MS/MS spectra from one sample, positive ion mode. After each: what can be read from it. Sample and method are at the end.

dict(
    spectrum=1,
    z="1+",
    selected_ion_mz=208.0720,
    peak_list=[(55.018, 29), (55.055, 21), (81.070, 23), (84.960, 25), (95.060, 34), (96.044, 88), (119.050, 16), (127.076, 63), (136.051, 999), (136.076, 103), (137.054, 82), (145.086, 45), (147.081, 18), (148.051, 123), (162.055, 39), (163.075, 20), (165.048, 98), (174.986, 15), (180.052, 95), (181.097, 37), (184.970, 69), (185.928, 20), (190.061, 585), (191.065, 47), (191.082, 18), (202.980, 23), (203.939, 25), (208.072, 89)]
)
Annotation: Likely formula C9H9N3O3 ([M+H]+, ion C9H10N3O3+). tR 85 s.
Possible structures for C9H9N3O3 [M+H]+ (probability): 45% triazolopropionic acid, O=C(O)CCn1nc2ccccn2c1=O; 55% something else
Annotated peaks: 208.072 precursor; 190.061 C9H8N3O2+ (H2O lost); 148.051 C7H6N3O+ (C2H4O2 lost); 136.076 C8H10NO+ (CN2O2 lost); 136.051 C6H6N3O+ (C3H4O2 lost); 96.044 C5H6NO+ (C4H4N2O2 lost)

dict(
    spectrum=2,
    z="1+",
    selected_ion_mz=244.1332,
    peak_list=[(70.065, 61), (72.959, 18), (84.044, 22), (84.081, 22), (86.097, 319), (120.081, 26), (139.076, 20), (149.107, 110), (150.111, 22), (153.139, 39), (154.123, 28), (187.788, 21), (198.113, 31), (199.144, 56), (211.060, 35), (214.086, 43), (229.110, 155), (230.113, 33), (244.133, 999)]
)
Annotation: The ion is C15H18NO2+. tR 92 s.
Possible structures for C15H17NO2 [M+H]+ (probability): 11% 4-methoxy-N-(4-methoxyphenyl)-N-methylaniline, COc1ccc(N(C)c2ccc(OC)cc2)cc1; 89% something else
Annotated peaks: 244.133 precursor; 229.110 C14H15NO2+•; 214.086 C13H12NO2+ (C2H6 lost); 139.076 C8H11O2+ (C7H7N lost); 120.081 C8H10N+ (C7H8O2 lost); 86.097 C5H12N+ (C10H6O2 lost); 84.081 C5H10N+ (C10H8O2 lost); 84.044 C4H6NO+ (C11H12O lost); 70.065 C4H8N+ (C11H10O2 lost)

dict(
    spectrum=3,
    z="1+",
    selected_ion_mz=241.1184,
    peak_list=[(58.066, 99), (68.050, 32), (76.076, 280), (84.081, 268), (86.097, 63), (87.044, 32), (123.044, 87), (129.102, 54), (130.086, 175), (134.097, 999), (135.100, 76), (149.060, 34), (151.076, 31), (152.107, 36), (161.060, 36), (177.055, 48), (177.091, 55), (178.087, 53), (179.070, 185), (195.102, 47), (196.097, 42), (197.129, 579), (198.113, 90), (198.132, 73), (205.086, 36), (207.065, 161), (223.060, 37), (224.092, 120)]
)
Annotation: Likely formula C11H16N2O4 ([M+H]+, ion C11H17N2O4+). Class: Carboxylic acids and derivatives. tR 97 s.
Possible structures for C11H16N2O4 [M+H]+ (probability): 12% NC(CCCCn1cccc1C(=O)O)C(=O)O (in silico); 88% something else
Annotated peaks: 224.092 C11H14NO4+ (NH3 lost); 198.113 C10H16NO3+ (HNCO lost); 197.129 C10H17N2O2+ (CO2 lost); 196.097 C10H14NO3+ (CH3NO lost); 179.070 C10H11O3+ (CH6N2O lost); 178.087 C10H12NO2+ (CH5NO2 lost); 177.055 C10H9O3+ (CH8N2O lost); 134.097 C9H12N+ (C2H5NO4 lost); 130.086 C6H12NO2+ (C5H5NO2 lost); 129.102 C6H13N2O+ (C5H4O3 lost); 123.044 C7H7O2+ (C4H10N2O2 lost); 86.097 C5H12N+ (C6H5NO4 lost); 84.081 C5H10N+ (C6H7NO4 lost); 76.076 C3H10NO+ (C8H7NO3 lost); 58.066 C3H8N+ (C8H9NO4 lost)

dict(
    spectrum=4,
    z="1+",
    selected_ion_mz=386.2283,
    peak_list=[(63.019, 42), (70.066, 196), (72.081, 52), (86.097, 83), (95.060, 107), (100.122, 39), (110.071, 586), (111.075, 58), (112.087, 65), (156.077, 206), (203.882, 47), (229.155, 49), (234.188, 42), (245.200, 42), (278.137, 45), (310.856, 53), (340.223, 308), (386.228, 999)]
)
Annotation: Best ion formula, uncertain: C18H32N3O6+. Class: Carboxylic acids and derivatives. tR 107 s.
Annotated peaks: 386.228 precursor; 340.223 C17H30N3O4+ (CH2O2 lost); 229.155 C11H21N2O3+ (C7H11NO3 lost); 156.077 C6H10N3O2+; 112.087 C5H10N3+; 110.071 C5H8N3+; 95.060 C5H7N2+; 86.097 C5H12N+; 72.081 C4H10N+; 70.066 C4H8N+

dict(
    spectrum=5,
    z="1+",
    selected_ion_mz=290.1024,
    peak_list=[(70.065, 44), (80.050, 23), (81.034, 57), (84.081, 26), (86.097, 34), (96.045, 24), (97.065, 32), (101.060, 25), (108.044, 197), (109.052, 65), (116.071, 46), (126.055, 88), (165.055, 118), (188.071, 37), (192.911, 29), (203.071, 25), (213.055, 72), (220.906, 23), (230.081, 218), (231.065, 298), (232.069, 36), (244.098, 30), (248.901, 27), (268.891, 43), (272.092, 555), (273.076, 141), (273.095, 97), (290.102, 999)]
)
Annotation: The ion is C15H16NO5+. tR 107 s.
Annotated peaks: 290.102 precursor; 273.076 C15H13O5+ (NH3 lost); 272.092 C15H14NO4+ (H2O lost); 244.098 C14H14NO3+ (CH2O2 lost); 231.065 C13H11O4+ (C2H5NO lost); 230.081 C13H12NO3+ (C2H4O2 lost); 213.055 C13H9O3+ (C2H7NO2 lost); 203.071 C12H11O3+ (C3H5NO2 lost); 188.071 C11H10NO2+ (C4H6O3 lost); 165.055 C9H9O3+ (C6H7NO2 lost); 126.055 C6H8NO2+ (C9H8O3 lost); 116.071 C5H10NO2+ (C10H6O3 lost); 109.052 C6H7NO+•; 108.044 C6H6NO+ (C9H10O4 lost); 101.060 C5H9O2+ (C10H7NO3 lost); 97.065 C6H9O+ (C9H7NO4 lost); 96.045 C5H6NO+ (C10H10O4 lost); 84.081 C5H10N+; 81.034 C5H5O+; 80.050 C5H6N+; 70.065 C4H8N+

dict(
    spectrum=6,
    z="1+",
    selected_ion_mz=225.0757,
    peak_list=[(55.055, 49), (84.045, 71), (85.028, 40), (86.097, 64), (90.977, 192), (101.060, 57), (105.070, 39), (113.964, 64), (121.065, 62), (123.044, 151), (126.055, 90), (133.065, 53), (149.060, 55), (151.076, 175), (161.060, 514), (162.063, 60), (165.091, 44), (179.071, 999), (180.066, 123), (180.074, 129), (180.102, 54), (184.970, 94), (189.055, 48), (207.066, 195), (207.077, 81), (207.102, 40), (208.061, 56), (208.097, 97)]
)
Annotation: Likely formula C11H12O5 ([M+H]+, ion C11H13O5+). tR 109 s.
Annotated peaks: 207.066 C11H11O4+ (H2O lost); 189.055 C11H9O3+ (2 H2O lost); 179.071 C10H11O3+ (CH2O2 lost); 161.060 C10H9O2+ (CH2O2 + H2O lost); 151.076 C9H11O2+ (C2H2O3 lost); 149.060 C9H9O2+ (C2H4O3 lost); 133.065 C9H9O+ (C2H4O4 lost); 123.044 C7H7O2+ (C4H6O3 lost); 121.065 C8H9O+ (C3H4O4 lost); 101.060 C5H9O2+ (C6H4O3 lost); 85.028 C4H5O2+ (C7H8O3 lost); 55.055 C4H7+ (C7H6O5 lost)

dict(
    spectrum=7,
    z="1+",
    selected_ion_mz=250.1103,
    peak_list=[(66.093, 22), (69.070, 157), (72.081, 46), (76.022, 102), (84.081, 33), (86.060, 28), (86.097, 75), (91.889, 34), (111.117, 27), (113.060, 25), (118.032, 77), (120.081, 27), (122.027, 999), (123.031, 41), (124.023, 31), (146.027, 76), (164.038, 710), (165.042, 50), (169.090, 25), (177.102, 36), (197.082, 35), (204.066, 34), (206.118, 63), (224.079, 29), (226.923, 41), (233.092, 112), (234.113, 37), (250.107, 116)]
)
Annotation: Likely formula C10H19NO4S ([M+H]+, ion C10H20NO4S+). Class: Carboxylic acids and derivatives. tR 110 s.
Possible structures for C10H19NO4S [M+H]+ (probability): 17% N-acetylfelinine*, CC(=O)NC(CSC(C)(C)CCO)C(=O)O; 4% CC(=O)NC(CSCCC(C)(C)O)C(=O)O; 79% something else
Annotated peaks: 164.038 C5H10NO3S+ (C5H10O lost); 146.027 C5H8NO2S+ (C5H12O2 lost); 122.027 C3H8NO2S+ (C7H12O2 lost); 118.032 C4H8NOS+ (C6H12O3 lost); 86.097 C5H12N+ (C5H8O4S lost); 76.022 C2H6NS+ (C8H14O4 lost); 72.081 C4H10N+ (C6H10O4S lost); 69.070 C5H9+ (C5H11NO4S lost)

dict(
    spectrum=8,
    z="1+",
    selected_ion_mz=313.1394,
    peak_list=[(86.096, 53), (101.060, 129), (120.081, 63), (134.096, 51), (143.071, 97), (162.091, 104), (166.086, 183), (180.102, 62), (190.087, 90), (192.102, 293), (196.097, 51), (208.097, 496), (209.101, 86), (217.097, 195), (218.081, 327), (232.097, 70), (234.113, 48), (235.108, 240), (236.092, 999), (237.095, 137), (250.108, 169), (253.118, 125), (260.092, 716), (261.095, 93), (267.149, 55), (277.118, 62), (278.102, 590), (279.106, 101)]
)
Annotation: Likely formula C14H20N2O6 ([M+H]+, ion C14H21N2O6+). tR 111 s.
Annotated peaks: 278.102 C14H16NO5+ (H2O + NH3 lost); 277.118 C14H17N2O4+ (2 H2O lost); 260.092 C14H14NO4+ (2 H2O + NH3 lost); 253.118 C12H17N2O4+ (C2H4O2 lost); 250.108 C13H16NO4+ (CH5NO2 lost); 236.092 C12H14NO4+ (C2H7NO2 lost); 235.108 C12H15N2O3+ (C2H6O3 lost); 234.113 C13H16NO3+ (CH5NO3 lost); 232.097 C13H14NO3+ (CH7NO3 lost); 218.081 C12H12NO3+ (C2H9NO3 lost); 217.097 C12H13N2O2+ (C2H8O4 lost); 208.097 C11H14NO3+ (C3H7NO3 lost); 196.097 C10H14NO3+ (C4H7NO3 lost); 192.102 C11H14NO2+ (C3H7NO4 lost); 190.087 C11H12NO2+ (C3H9NO4 lost); 180.102 C10H14NO2+ (C4H7NO4 lost); 166.086 C9H12NO2+ (C5H9NO4 lost); 162.091 C10H12NO+ (C4H9NO5 lost); 143.071 C7H11O3+ (C7H10N2O3 lost); 134.096 C9H12N+ (C5H9NO6 lost); 120.081 C8H10N+ (C6H11NO6 lost); 101.060 C5H9O2+; 86.096 C5H12N+

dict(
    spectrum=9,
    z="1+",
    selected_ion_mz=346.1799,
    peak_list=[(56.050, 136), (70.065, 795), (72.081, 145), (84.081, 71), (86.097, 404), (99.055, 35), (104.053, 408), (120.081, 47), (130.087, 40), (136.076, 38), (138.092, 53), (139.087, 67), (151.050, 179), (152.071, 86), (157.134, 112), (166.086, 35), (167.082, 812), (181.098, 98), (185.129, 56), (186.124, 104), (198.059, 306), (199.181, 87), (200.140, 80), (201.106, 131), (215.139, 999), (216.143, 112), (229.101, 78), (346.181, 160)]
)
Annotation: Likely formula C15H27N3O4S ([M+H]+, ion C15H28N3O4S+). tR 118 s.
Possible structures for C15H27N3O4S [M+H]+ (probability): 32% Met-Pro-Val, CSCCC(N)C(=O)N1CCCC1C(=O)NC(C(=O)O)C(C)C; 68% something else
Annotated peaks: 346.181 precursor; 229.101 C10H17N2O2S+ (C5H11NO2 lost); 215.139 C10H19N2O3+ (C5H9NOS lost); 201.106 C9H17N2OS+ (C6H11NO3 lost); 200.140 C9H18N3O2+ (C6H10O2S lost); 199.181 C11H23N2O+ (C4H5NO3S lost); 198.059 C9H12NO2S+ (C6H16N2O2 lost); 186.124 C8H16N3O2+ (C7H12O2S lost); 185.129 C9H17N2O2+ (C6H11NO2S lost); 181.098 C9H13N2O2+ (C6H15NO2S lost); 167.082 C8H11N2O2+ (C7H17NO2S lost); 157.134 C8H17N2O+ (C7H11NO3S lost); 152.071 C8H10NO2+ (C7H18N2O2S lost); 151.050 C7H7N2O2+ (C8H21NO2S lost); 139.087 C7H11N2O+; 138.092 C8H12NO+; 130.087 C6H12NO2+; 120.081 C8H10N+; 104.053 C4H10NS+; 86.097 C5H12N+; 84.081 C5H10N+; 72.081 C4H10N+; 70.065 C4H8N+; 56.050 C3H6N+

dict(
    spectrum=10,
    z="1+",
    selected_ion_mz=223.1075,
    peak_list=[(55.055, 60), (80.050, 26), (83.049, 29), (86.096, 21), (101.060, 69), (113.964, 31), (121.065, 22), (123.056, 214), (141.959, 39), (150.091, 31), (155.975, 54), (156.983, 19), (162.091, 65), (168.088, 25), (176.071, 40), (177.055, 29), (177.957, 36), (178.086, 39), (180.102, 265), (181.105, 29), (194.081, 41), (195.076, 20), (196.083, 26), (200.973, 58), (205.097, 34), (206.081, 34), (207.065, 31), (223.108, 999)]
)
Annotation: The ion is C11H15N2O3+. tR 119 s.
Annotated peaks: 223.108 precursor; 206.081 C11H12NO3+ (NH3 lost); 205.097 C11H13N2O2+ (H2O lost); 195.076 C9H11N2O3+ (C2H4 lost); 194.081 C10H12NO3+ (CH3N lost); 180.102 C10H14NO2+ (HNCO lost); 178.086 C10H12NO2+ (CH3NO lost); 177.055 C10H9O3+ (CH6N2 lost); 176.071 C10H10NO2+ (CH5NO lost); 162.091 C10H12NO+ (CH3NO2 lost); 150.091 C9H12NO+ (C2H3NO2 lost); 123.056 C6H7N2O+ (C5H8O2 lost); 121.065 C8H9O+ (C3H6N2O2 lost); 101.060 C5H9O2+ (C6H6N2O lost); 86.096 C5H12N+ (C6H3NO3 lost); 83.049 C5H7O+ (C6H8N2O2 lost); 80.050 C5H6N+ (C6H9NO3 lost); 55.055 C4H7+ (C7H8N2O3 lost)

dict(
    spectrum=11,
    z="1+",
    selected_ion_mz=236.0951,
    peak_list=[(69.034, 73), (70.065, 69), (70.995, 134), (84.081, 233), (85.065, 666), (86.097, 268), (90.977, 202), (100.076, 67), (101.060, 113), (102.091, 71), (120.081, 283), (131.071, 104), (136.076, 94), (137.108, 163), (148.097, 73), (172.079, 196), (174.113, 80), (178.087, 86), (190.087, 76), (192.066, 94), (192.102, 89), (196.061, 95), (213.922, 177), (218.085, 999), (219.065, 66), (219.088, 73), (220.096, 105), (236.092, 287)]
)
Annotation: Likely formula C9H17NO4S ([M+H]+, ion C9H18NO4S+). tR 120 s.
Annotated peaks: 218.085 C9H16NO3S+ (H2O lost); 174.113 C8H16NO3+ (CH2OS lost); 172.079 C8H14NOS+ (CH2O2 + H2O lost); 148.097 C6H14NO3+ (C3H4OS lost); 136.076 C8H10NO+ (CH8O3S lost); 131.071 C6H11O3+ (C3H7NOS lost); 120.081 C8H10N+ (CH8O4S lost); 102.091 C5H12NO+ (C4H6O3S lost); 101.060 C5H9O2+ (C4H9NO2S lost); 100.076 C5H10NO+ (C4H8O3S lost); 86.097 C5H12N+ (C4H6O4S lost); 85.065 C5H9O+ (C4H9NO3S lost); 84.081 C5H10N+ (C4H8O4S lost); 70.995 C3H3S+ (C6H15NO4 lost); 70.065 C4H8N+ (C5H10O4S lost); 69.034 C4H5O+ (C5H13NO3S lost)

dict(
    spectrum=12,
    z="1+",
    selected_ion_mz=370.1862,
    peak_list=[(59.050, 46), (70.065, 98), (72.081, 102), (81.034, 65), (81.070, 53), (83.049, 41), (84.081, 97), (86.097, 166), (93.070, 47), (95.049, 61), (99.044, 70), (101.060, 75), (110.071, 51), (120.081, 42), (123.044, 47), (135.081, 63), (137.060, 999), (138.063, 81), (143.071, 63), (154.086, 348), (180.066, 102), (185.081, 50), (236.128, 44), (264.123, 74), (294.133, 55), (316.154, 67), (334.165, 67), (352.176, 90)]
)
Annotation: Likely formula C18H27NO7 ([M+H]+, ion C18H28NO7+). tR 121 s.
Annotated peaks: 352.176 C18H26NO6+ (H2O lost); 334.165 C18H24NO5+ (2 H2O lost); 316.154 C18H22NO4+ (3 H2O lost); 294.133 C15H20NO5+ (C3H8O2 lost); 264.123 C14H18NO4+ (C4H10O3 lost); 236.128 C13H18NO3+ (C5H10O4 lost); 185.081 C9H13O4+ (C9H15NO3 lost); 180.066 C9H10NO3+ (C9H18O4 lost); 154.086 C8H12NO2+; 143.071 C7H11O3+; 137.060 C8H9O2+; 135.081 C9H11O+; 123.044 C7H7O2+; 120.081 C8H10N+; 101.060 C5H9O2+; 99.044 C5H7O2+; 95.049 C6H7O+; 93.070 C7H9+; 86.097 C5H12N+; 84.081 C5H10N+; 83.049 C5H7O+; 81.070 C6H9+; 81.034 C5H5O+; 72.081 C4H10N+; 70.065 C4H8N+; 59.050 C3H7O+

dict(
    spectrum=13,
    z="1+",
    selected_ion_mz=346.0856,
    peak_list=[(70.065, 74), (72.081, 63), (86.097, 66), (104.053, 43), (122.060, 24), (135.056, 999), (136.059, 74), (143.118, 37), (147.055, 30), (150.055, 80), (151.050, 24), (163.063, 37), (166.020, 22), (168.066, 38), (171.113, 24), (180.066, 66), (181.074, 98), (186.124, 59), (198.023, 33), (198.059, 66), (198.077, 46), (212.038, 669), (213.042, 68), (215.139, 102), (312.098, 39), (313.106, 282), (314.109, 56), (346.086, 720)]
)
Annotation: Likely formula C16H15N3O4S ([M+H]+, ion C16H16N3O4S+). Class: Benzimidazoles. tR 123 s.
Possible structures for C16H15N3O4S [M+H]+ (probability): 19% COc1c(C(=O)O)cnc(CSc2nc3ccc(O)cc3[nH]2)c1C (in silico); 81% something else
Annotated peaks: 346.086 precursor; 313.106 C16H15N3O4+•; 212.038 C9H10NO3S+ (C7H6N2O lost); 198.077 C9H12NO4+ (C7H4N2S lost); 198.059 C9H12NO2S+ (C7H4N2O2 lost); 180.066 C9H10NO3+ (C7H6N2OS lost); 150.055 C8H8NO2+ (C8H8N2O2S lost); 135.056 C7H7N2O+; 104.053 C4H10NS+; 72.081 C4H10N+; 70.065 C4H8N+

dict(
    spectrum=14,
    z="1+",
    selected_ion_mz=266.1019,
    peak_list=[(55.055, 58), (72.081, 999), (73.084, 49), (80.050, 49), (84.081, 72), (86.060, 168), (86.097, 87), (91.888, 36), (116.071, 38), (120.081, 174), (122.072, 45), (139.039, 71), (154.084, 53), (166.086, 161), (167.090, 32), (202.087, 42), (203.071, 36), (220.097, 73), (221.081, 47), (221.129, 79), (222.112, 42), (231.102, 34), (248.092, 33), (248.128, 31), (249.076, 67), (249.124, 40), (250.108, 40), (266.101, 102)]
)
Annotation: Best ion formula, uncertain: C13H16NO5+. tR 124 s.
Annotated peaks: 266.101 precursor; 249.076 C13H13O5+ (NH3 lost); 222.112 C12H16NO3+ (CO2 lost); 221.081 C12H13O4+ (CH3NO lost); 220.097 C12H14NO3+ (CH2O2 lost); 202.087 C12H12NO2+ (CH2O2 + H2O lost); 166.086 C9H12NO2+ (C4H4O3 lost); 139.039 C7H7O3+ (C6H9NO2 lost); 120.081 C8H10N+ (C5H6O5 lost); 86.097 C5H12N+ (C8H4O5 lost); 86.060 C4H8NO+ (C9H8O4 lost); 84.081 C5H10N+ (C8H6O5 lost); 80.050 C5H6N+ (C8H10O5 lost); 72.081 C4H10N+ (C9H6O5 lost); 55.055 C4H7+

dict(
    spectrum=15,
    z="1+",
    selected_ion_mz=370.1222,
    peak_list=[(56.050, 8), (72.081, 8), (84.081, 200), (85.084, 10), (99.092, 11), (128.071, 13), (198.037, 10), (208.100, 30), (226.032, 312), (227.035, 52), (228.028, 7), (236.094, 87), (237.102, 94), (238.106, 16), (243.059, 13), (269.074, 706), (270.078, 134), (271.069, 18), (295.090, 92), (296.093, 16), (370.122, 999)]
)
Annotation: Likely formula C19H19N3O3S ([M+H]+, ion C19H20N3O3S+). Class: Benzothiazepines. tR 130 s.
Possible structures for C19H19N3O3S [M+H]+ (probability): 20% O=C(O)CN1CCN(C2=Nc3ccc(O)cc3Sc3ccccc32)CC1 (in silico); 80% something else
Annotated peaks: 370.122 precursor; 295.090 C17H15N2OS+ (C2H5NO2 lost); 269.074 C15H13N2OS+ (C4H7NO2 lost); 237.102 C15H13N2O+ (C4H7NO2S lost); 236.094 C15H12N2O+•; 226.032 C13H8NOS+ (C6H12N2O2 lost); 84.081 C5H10N+

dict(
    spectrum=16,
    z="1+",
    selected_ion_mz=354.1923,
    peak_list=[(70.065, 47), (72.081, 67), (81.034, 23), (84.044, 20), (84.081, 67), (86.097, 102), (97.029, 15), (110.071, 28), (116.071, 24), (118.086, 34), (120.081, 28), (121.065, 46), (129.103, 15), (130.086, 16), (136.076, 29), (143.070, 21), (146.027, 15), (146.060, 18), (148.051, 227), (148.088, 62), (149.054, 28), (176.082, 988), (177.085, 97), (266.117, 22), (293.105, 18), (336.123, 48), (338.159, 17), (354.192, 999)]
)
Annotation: Likely formula C19H23N5O2 ([M+H]+, ion C19H24N5O2+). Class: Diazinanes. tR 130 s.
Possible structures for C19H23N5O2 [M+H]+ (probability): 9% O=c1n(CCCN2CCN(c3cccc(O)c3)CC2)nc2ccccn12 (in silico); 4% O=c1n(CCCN2CCN(c3ccc(O)cc3)CC2)nc2ccccn12 (in silico); 3% O=c1n(CCCN2CCN(c3ccccc3O)CC2)nc2ccccn12 (in silico); 84% something else
Annotated peaks: 354.192 precursor; 176.082 C9H10N3O+ (C10H14N2O lost); 148.088 C8H10N3+; 148.051 C7H6N3O+; 121.065 C8H9O+; 86.097 C5H12N+; 84.081 C5H10N+; 72.081 C4H10N+; 70.065 C4H8N+

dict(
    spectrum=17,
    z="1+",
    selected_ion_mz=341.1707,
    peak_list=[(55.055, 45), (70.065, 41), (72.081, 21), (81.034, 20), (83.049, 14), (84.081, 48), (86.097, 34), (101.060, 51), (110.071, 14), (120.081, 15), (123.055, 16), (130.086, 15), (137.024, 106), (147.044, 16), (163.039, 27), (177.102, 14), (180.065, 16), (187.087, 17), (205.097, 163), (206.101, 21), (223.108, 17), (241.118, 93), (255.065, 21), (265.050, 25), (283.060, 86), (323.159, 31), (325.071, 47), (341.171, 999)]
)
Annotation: Likely formula C16H24N2O6 ([M+H]+, ion C16H25N2O6+). tR 132 s.
Annotated peaks: 341.171 precursor; 241.118 C11H17N2O4+ (C5H8O2 lost); 223.108 C11H15N2O3+ (C5H10O3 lost); 205.097 C11H13N2O2+ (C5H12O4 lost); 187.087 C11H11N2O+ (C5H14O5 lost); 180.065 C9H10NO3+ (C7H15NO3 lost); 177.102 C10H13N2O+ (C6H12O5 lost); 163.039 C9H7O3+ (C7H18N2O3 lost); 147.044 C9H7O2+ (C7H18N2O4 lost); 137.024 C7H5O3+; 130.086 C6H12NO2+; 123.055 C6H7N2O+; 120.081 C8H10N+; 101.060 C5H9O2+; 86.097 C5H12N+; 84.081 C5H10N+; 83.049 C5H7O+; 81.034 C5H5O+; 72.081 C4H10N+; 70.065 C4H8N+; 55.055 C4H7+

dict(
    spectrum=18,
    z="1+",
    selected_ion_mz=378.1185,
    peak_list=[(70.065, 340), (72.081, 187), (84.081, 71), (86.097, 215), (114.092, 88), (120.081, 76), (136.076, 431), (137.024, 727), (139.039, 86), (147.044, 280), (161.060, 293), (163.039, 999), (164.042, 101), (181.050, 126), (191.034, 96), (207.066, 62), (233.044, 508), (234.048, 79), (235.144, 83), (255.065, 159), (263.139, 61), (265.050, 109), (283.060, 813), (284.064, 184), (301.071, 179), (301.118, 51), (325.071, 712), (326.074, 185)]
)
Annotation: The ion is C18H20NO8+. tR 133 s.
Annotated peaks: 325.071 C18H13O6+ (2 H2O + NH3 lost); 301.071 C16H13O6+ (C2H7NO2 lost); 283.060 C16H11O5+ (C2H9NO3 lost); 265.050 C16H9O4+ (C2H11NO4 lost); 255.065 C15H11O4+ (C3H9NO4 lost); 233.044 C12H9O5+ (C6H11NO3 lost); 207.066 C11H11O4+ (C7H9NO4 lost); 191.034 C10H7O4+ (C8H13NO4 lost); 181.050 C9H9O4+ (C9H11NO4 lost); 163.039 C9H7O3+; 161.060 C10H9O2+; 147.044 C9H7O2+; 139.039 C7H7O3+; 137.024 C7H5O3+

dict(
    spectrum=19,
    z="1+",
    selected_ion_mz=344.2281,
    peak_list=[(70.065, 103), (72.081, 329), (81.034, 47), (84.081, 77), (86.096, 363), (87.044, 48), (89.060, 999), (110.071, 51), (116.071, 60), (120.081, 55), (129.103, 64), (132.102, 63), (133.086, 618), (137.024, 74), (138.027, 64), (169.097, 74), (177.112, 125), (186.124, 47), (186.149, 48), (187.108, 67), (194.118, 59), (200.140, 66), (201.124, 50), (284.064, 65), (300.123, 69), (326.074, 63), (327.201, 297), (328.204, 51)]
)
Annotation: The ion is C14H34NO8+. Class: Organooxygen compounds. tR 134 s.
Annotated peaks: 327.201 C14H31O8+ (NH3 lost); 186.149 C10H20NO2+ (C4H14O6 lost); 177.112 C8H17O4+ (C6H17NO4 lost); 137.024 C7H5O3+; 133.086 C6H13O3+; 89.060 C4H9O2+; 87.044 C4H7O2+; 81.034 C5H5O+

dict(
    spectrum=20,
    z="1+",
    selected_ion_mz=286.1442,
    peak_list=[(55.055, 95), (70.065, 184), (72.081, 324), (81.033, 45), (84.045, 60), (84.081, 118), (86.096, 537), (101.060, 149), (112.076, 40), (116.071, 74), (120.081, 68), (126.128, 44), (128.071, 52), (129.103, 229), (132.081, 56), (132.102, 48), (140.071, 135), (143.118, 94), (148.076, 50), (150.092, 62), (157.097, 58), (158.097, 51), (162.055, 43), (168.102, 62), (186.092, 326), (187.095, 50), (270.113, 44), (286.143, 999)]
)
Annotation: The ion is C17H20NO3+. tR 135 s.
Annotated peaks: 286.143 precursor; 270.113 C16H16NO3+ (CH4 lost); 186.092 C12H12NO+ (C5H8O2 lost); 168.102 C9H14NO2+ (C8H6O lost); 162.055 C9H8NO2+ (C8H12O lost); 158.097 C11H12N+ (C6H8O3 lost); 150.092 C9H12NO+ (C8H8O2 lost); 148.076 C9H10NO+ (C8H10O2 lost); 140.071 C7H10NO2+ (C10H10O lost); 132.102 C6H14NO2+ (C11H6O lost); 132.081 C9H10N+ (C8H10O3 lost); 128.071 C6H10NO2+ (C11H10O lost); 120.081 C8H10N+ (C9H10O3 lost); 116.071 C5H10NO2+ (C12H10O lost); 112.076 C6H10NO+ (C11H10O2 lost); 101.060 C5H9O2+ (C12H11NO lost); 86.096 C5H12N+; 84.081 C5H10N+; 84.045 C4H6NO+; 81.033 C5H5O+; 72.081 C4H10N+; 70.065 C4H8N+; 55.055 C4H7+

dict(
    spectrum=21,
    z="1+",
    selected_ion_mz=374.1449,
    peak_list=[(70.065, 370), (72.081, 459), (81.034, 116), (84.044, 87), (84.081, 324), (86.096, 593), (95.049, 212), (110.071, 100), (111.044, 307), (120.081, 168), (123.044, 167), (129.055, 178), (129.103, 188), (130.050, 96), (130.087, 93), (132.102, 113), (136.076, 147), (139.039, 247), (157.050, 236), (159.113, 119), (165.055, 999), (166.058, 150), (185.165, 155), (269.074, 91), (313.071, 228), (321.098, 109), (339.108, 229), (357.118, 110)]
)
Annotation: The ion is C16H24NO9+. Class: Organooxygen compounds. tR 135 s.
Annotated peaks: 357.118 C16H21O9+ (NH3 lost); 339.108 C16H19O8+ (H2O + NH3 lost); 321.098 C16H17O7+ (2 H2O + NH3 lost); 165.055 C9H9O3+; 157.050 C7H9O4+; 139.039 C7H7O3+; 129.055 C6H9O3+; 123.044 C7H7O2+; 111.044 C6H7O2+; 95.049 C6H7O+; 81.034 C5H5O+

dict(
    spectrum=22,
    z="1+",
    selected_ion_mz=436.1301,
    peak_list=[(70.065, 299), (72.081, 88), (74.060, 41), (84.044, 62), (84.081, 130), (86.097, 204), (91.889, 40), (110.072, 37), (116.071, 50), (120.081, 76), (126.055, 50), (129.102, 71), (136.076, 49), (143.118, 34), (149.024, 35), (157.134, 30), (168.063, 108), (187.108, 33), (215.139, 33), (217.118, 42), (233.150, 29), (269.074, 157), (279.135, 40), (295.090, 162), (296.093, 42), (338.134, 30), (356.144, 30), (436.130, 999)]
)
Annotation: Likely formula C21H23N3O4S ([M+Na]+, ion C21H23N3NaO4S+). Class: Benzothiazepines. This ion alone may not settle the call. tR 136 s.
Annotated peaks: 436.130 precursor; 356.144 C19H22N3O2S+ (C2HNaO2 lost); 295.090 C17H15N2OS+ (C4H8NNaO3 lost); 279.135 C14H19N2O4+ (C7H4NNaS lost); 269.074 C15H13N2OS+ (C6H10NNaO3 lost); 217.118 C9H17N2O4+; 187.108 C8H15N2O3+; 168.063 C6H11NNaO3+; 157.134 C8H17N2O+; 149.024 C8H5O3+; 143.118 C7H15N2O+; 136.076 C8H10NO+; 129.102 C6H13N2O+; 126.055 C6H8NO2+; 120.081 C8H10N+; 116.071 C5H10NO2+; 110.072 C5H8N3+; 86.097 C5H12N+; 84.081 C5H10N+; 84.044 C4H6NO+; 74.060 C3H8NO+; 72.081 C4H10N+; 70.065 C4H8N+
